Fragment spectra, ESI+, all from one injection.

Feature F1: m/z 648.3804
msms = [(87.045,0.154,"C4H7O2+"),(89.060,0.501,"C4H9O2+"),(99.044,0.171,"C5H7O2+"),(111.044,0.195,"C6H7O2+"),(125.060,0.110,"C7H9O2+"),(129.055,0.072,"C6H9O3+"),(131.071,0.112,"C6H11O3+"),(133.086,1.000,"C6H13O3+"),(134.090,0.065),(137.060,0.063,"C8H9O2+"),(151.097,0.049,"C6H15O4+"),(155.071,0.411),(173.081,0.130,"C8H13O4+"),(175.096,0.092,"C8H15O4+"),(177.112,0.409),(178.117,0.037),(195.124,0.062,"C8H19O5+"),(199.097,0.121,"C10H15O4+"),(217.108,0.069,"C10H17O5+"),(221.137,0.067,"C10H21O5+"),(239.149,0.061,"C10H23O6+"),(243.122,0.091,"C12H19O5+"),(261.134,0.090),(283.175,0.053,"C12H27O7+"),(287.149,0.100,"C14H23O6+"),(305.161,0.125,"C14H25O7+"),(331.175,0.055,"C16H27O7+"),(349.187,0.091),(375.204,0.038),(393.214,0.048),(543.298,0.036),(587.326,0.051,"C26H51O14+ (loss of C2H7NO)"),(631.354,0.556,"C28H55O15+ (loss of NH3)"),(632.357,0.193),(633.357,0.042),(648.380,0.147,"precursor")]
Assignment: Ion C28H58NO15+, likely [M+NH4]+ of C28H54O15; structure open. RT 4.1 min.
Ranked candidates for C28H54O15 [M+NH4]+: OCCOCCOCCOCCOCCOCCOC1COC2C(OCCOCCOCCOCCOCCO)COC12 (in silico), p=8%; O=C(O)CCCCC(=O)OCCOCCOCCOCCOCCOCCOCCOCCOCCOCCOCCO, p=5%; other, p=87%

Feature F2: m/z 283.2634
msms = [(67.056,0.115),(69.071,0.428,"C5H9+"),(71.087,0.088,"C5H11+"),(79.054,0.303,"C6H7+"),(81.070,0.541,"C6H9+"),(83.049,0.171,"C5H7O+"),(83.086,1.000,"C6H11+"),(85.102,0.100,"C6H13+ (loss of C12H22O2)"),(91.055,0.090,"C7H7+ (loss of C11H28O2)"),(93.070,0.614,"C7H9+ (loss of C11H26O2)"),(95.086,0.854,"C7H11+ (loss of C11H24O2)"),(97.065,0.677,"C6H9O+ (loss of C12H26O)"),(97.102,0.578,"C7H13+ (loss of C11H22O2)"),(105.045,0.100),(107.086,0.853,"C8H11+ (loss of C10H24O2)"),(109.102,0.517,"C8H13+ (loss of C10H22O2)"),(111.081,0.365,"C7H11O+ (loss of C11H24O)"),(111.117,0.216,"C8H15+ (loss of C10H20O2)"),(121.101,0.962,"C9H13+ (loss of C9H22O2)"),(122.103,0.086),(123.118,0.156,"C9H15+ (loss of C9H20O2)"),(125.095,0.372,"C8H13O+ (loss of C10H22O)"),(135.117,0.830,"C10H15+ (loss of C8H20O2)"),(136.121,0.111),(137.135,0.092),(139.112,0.375,"C9H15O+ (loss of C9H20O)"),(149.132,0.500,"C11H17+ (loss of C7H18O2)"),(150.137,0.111),(153.127,0.232,"C10H17O+ (loss of C8H18O)"),(163.148,0.342),(167.143,0.157,"C11H19O+ (loss of C7H16O)"),(177.164,0.234),(191.179,0.163),(195.175,0.079,"C13H23O+ (loss of C5H12O)"),(247.243,0.173,"C18H31+ (loss of 2 H2O)"),(265.251,0.091)]
Assignment: Ion C18H35O2+, likely [M+H]+ of C18H34O2; structure open. Likely class: Fatty Acyls. RT 7.6 min.

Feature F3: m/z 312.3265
msms = [(88.076,0.223,"C4H10NO+"),(242.283,0.024,"C16H36N+ (loss of C4H6O)"),(310.312,0.035),(312.327,1.000,"precursor")]
Assignment: Ion C20H42NO+, likely [M+H]+ of C20H41NO; structure open. RT 9.2 min.
Ranked candidates for C20H41NO [M+H]+: N-hexadecylbutanamide, CCCCCCCCCCCCCCCCNC(=O)CCC, p=15%; N-hexadecyl-2-methylpropanamide, CCCCCCCCCCCCCCCCNC(=O)C(C)C, p=6%; 4-hexadecylmorpholine, CCCCCCCCCCCCCCCCN1CCOCC1, p=4%; other, p=75%

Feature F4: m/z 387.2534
msms = [(97.065,0.102,"C6H9O+"),(105.070,0.081,"C8H9+"),(119.085,0.084,"C9H11+"),(121.063,0.071),(123.079,0.103),(143.085,0.153,"C11H11+"),(145.102,0.145,"C11H13+"),(155.085,0.287,"C12H11+"),(157.101,0.136,"C12H13+"),(159.118,0.115,"C12H15+"),(169.101,0.200,"C13H13+"),(171.117,0.111,"C13H15+"),(173.096,0.330,"C12H13O+"),(173.134,0.080,"C13H17+"),(175.111,0.070,"C12H15O+"),(183.117,0.372,"C14H15+"),(195.118,0.211,"C15H15+ (loss of C9H20O4)"),(197.132,0.156,"C15H17+ (loss of C9H18O4)"),(199.147,0.095),(209.132,0.121,"C16H17+ (loss of C8H18O4)"),(210.140,0.315,"C16H18+•"),(211.148,0.187,"C16H19+ (loss of C8H16O4)"),(223.149,0.096,"C17H19+ (loss of C7H16O4)"),(229.108,0.141),(230.115,0.083),(231.120,0.076),(241.158,0.087,"C17H21O+ (loss of C7H14O3)"),(268.182,0.159,"C19H24O+•"),(275.182,0.072),(293.190,0.099,"C21H25O+ (loss of C3H10O3)"),(311.199,0.567,"C21H27O2+ (loss of C3H8O2)"),(312.205,0.189),(351.234,0.153,"C24H31O2+ (loss of 2 H2O)"),(369.243,1.000,"C24H33O3+ (loss of H2O)"),(370.245,0.215),(387.249,0.095,"precursor")]
Assignment: The ion is C24H35O4+. Likely class: Steroids and steroid derivatives. RT 5.9 min.

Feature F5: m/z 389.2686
msms = [(95.086,0.158,"C7H11+"),(107.086,0.166,"C8H11+"),(119.086,0.123,"C9H11+"),(133.101,0.249,"C10H13+"),(143.086,0.158,"C11H11+"),(145.102,0.231,"C11H13+"),(147.116,0.144,"C11H15+"),(157.102,0.177,"C12H13+"),(159.117,0.310,"C12H15+"),(169.102,0.124,"C13H13+"),(171.118,0.138,"C13H15+"),(173.133,0.131,"C13H17+"),(175.113,0.169,"C12H15O+"),(183.116,0.158,"C14H15+"),(185.133,0.147,"C14H17+"),(193.123,0.180),(197.133,0.312,"C15H17+ (loss of C9H20O4)"),(199.149,0.175,"C15H19+ (loss of C9H18O4)"),(209.132,0.161,"C16H17+ (loss of C8H20O4)"),(211.150,0.166,"C16H19+ (loss of C8H18O4)"),(225.164,0.219,"C17H21+ (loss of C7H16O4)"),(227.143,0.222,"C16H19O+ (loss of C8H18O3)"),(229.159,0.127,"C16H21O+ (loss of C8H16O3)"),(235.147,0.131),(243.138,0.147,"C16H19O2+ (loss of C8H18O2)"),(243.175,0.134),(245.154,0.235,"C16H21O2+ (loss of C8H16O2)"),(253.159,0.148),(311.201,0.164),(317.228,0.294,"C24H29+ (loss of H8O4)"),(335.238,0.821,"C24H31O+ (loss of 3 H2O)"),(336.240,0.201),(353.248,1.000,"C24H33O2+ (loss of 2 H2O)"),(354.252,0.268),(355.262,0.186),(371.259,0.272,"C24H35O3+ (loss of H2O)")]
Assignment: C24H40O6, seen as [M+H-2H2O]+. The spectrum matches 3alpha,6beta,7beta,12alpha-Tetrahydroxy-5beta-cholan-24-oic Acid, CC(CCC(=O)O)C1CCC2C3C(O)C(O)C4CC(O)CCC4(C)C3CC(O)C12C (MSI level 2). RT 5.5 min.

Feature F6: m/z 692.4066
msms = [(87.045,0.145,"C4H7O2+"),(89.060,0.494,"C4H9O2+"),(99.044,0.160,"C5H7O2+"),(111.044,0.139,"C6H7O2+"),(125.060,0.067,"C7H9O2+"),(129.054,0.079,"C6H9O3+"),(131.071,0.109,"C6H11O3+"),(133.086,1.000,"C6H13O3+"),(134.090,0.074),(137.059,0.049,"C8H9O2+"),(151.097,0.039),(155.071,0.364),(173.081,0.117,"C8H13O4+"),(175.096,0.094,"C8H15O4+"),(177.113,0.410),(178.116,0.040),(195.123,0.046,"C8H19O5+"),(199.096,0.104,"C10H15O4+"),(217.109,0.064,"C10H17O5+"),(221.139,0.091,"C10H21O5+"),(239.149,0.061,"C10H23O6+"),(243.123,0.085,"C12H19O5+"),(261.134,0.113),(283.175,0.047,"C12H27O7+"),(287.149,0.108,"C14H23O6+"),(305.160,0.133,"C14H25O7+"),(331.175,0.055,"C16H27O7+"),(349.187,0.086),(393.213,0.057),(437.237,0.043),(587.329,0.041,"C26H51O14+ (loss of C4H11NO2)"),(631.355,0.051,"C28H55O15+ (loss of C2H7NO)"),(675.380,0.608,"C30H59O16+ (loss of NH3)"),(676.383,0.218),(677.384,0.045),(692.406,0.258,"precursor")]
Assignment: Ion C30H62NO16+, likely [M+NH4]+ of C30H58O16; structure open. RT 4.1 min.
Ranked candidates for C30H58O16 [M+NH4]+: OCCOCCOCCOCCOCCOCCOC1COC2C(OCCOCCOCCOCCOCCOCCO)COC12 (in silico), p=8%; O=C(O)CCCCC(=O)OCCOCCOCCOCCOCCOCCOCCOCCOCCOCCOCCOCCO, p=4%; O=C(CCCCC(=O)OCCOCCOCCOCCOCCOCCO)OCCOCCOCCOCCOCCOCCO (in silico), p=3%; other, p=85%

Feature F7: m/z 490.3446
msms = [(240.915,0.035),(249.068,0.061,"C13H14O3P+"),(305.128,0.318),(306.135,0.057),(361.193,1.000,"C21H30O3P+ (loss of C8H19N)"),(362.196,0.218),(363.197,0.041),(417.255,0.394,"C25H38O3P+ (loss of C4H11N)"),(418.256,0.130),(419.268,0.037),(473.317,0.165,"C29H46O3P+ (loss of NH3)"),(474.322,0.079)]
Assignment: The ion is C29H49NO3P+. This ion alone may not settle the call. RT 9.6 min.

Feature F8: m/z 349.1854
msms = [(69.034,0.155,"C4H5O+"),(83.050,0.304,"C5H7O+"),(87.044,0.708,"C4H7O2+"),(89.061,1.000,"C4H9O2+"),(99.044,0.677,"C5H7O2+"),(111.044,0.288,"C6H7O2+"),(133.086,0.298,"C6H13O3+"),(144.078,0.122),(155.071,0.262),(173.080,0.214,"C8H13O4+ (loss of C8H16O4)"),(189.046,0.252),(193.067,0.193),(251.084,0.151),(259.117,0.295,"C12H19O6+ (loss of C4H10O2)"),(261.132,0.554),(287.146,0.482),(303.144,0.631,"C14H23O7+ (loss of C2H6O)"),(305.156,0.389),(331.171,0.489),(332.178,0.166),(341.149,0.116),(347.169,0.913),(349.184,0.556)]
Assignment: Level 4: C16H29O8+. RT 4.1 min.

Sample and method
Organism: Mus musculus
Instrument: maXis
Preparation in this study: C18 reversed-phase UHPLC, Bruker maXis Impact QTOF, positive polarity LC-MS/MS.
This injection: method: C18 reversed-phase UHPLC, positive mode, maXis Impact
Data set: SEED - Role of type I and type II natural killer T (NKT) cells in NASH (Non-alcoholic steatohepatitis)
Keywords: metabolomics, Non-alcoholic steatohepatitis
